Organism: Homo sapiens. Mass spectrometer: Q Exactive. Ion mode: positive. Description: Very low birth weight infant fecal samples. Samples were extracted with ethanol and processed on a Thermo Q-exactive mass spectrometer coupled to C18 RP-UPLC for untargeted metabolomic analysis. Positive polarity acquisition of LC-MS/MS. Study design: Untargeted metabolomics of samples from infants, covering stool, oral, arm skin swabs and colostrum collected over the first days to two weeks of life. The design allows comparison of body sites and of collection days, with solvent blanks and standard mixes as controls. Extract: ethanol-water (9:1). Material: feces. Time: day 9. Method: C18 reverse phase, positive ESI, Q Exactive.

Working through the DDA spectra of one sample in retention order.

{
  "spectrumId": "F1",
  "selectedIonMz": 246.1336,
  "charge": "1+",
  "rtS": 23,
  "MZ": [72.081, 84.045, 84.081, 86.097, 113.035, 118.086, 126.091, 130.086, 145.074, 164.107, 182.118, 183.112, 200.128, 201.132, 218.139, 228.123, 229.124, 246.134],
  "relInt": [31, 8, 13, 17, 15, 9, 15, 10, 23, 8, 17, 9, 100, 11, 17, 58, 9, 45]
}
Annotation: Ion formula C11H20NO5+; adduct and structure open. Likely class: Carboxylic acids and derivatives. Confidence 1.00.
Assigned peaks: 72.081 = C4H10N+ | 84.045 = C4H6NO+ | 84.081 = C5H10N+ | 86.097 = C5H12N+ | 118.086 = C5H12NO2+ | 126.091 = C7H12NO+ | 130.086 = C6H12NO2+ | 164.107 = C10H14NO+ | 182.118 = C10H16NO2+ | 200.128 = C10H18NO3+ | 218.139 = C10H20NO4+ | 228.123 = C11H18NO4+ | 246.134 = C11H20NO5+ (precursor)

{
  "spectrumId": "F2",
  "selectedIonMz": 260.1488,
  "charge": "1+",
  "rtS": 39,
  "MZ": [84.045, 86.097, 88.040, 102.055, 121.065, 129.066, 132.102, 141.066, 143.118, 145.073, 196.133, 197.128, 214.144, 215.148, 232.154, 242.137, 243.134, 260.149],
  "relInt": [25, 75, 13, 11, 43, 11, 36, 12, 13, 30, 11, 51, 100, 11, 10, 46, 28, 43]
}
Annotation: Ion formula C12H22NO5+; adduct and structure open. Confidence 0.98.
Assigned peaks: 84.045 = C4H6NO+ | 86.097 = C5H12N+ | 88.040 = C3H6NO2+ | 102.055 = C4H8NO2+ | 121.065 = C8H9O+ | 132.102 = C6H14NO2+ | 196.133 = C11H18NO2+ | 214.144 = C11H20NO3+ | 232.154 = C11H22NO4+ | 242.137 = C12H20NO4+ | 260.149 = C12H22NO5+ (precursor)

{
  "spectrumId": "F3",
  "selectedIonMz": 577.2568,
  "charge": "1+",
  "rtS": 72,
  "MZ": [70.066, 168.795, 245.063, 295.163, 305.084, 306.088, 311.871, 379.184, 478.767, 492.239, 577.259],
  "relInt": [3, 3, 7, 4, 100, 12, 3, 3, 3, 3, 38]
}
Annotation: Not annotated.
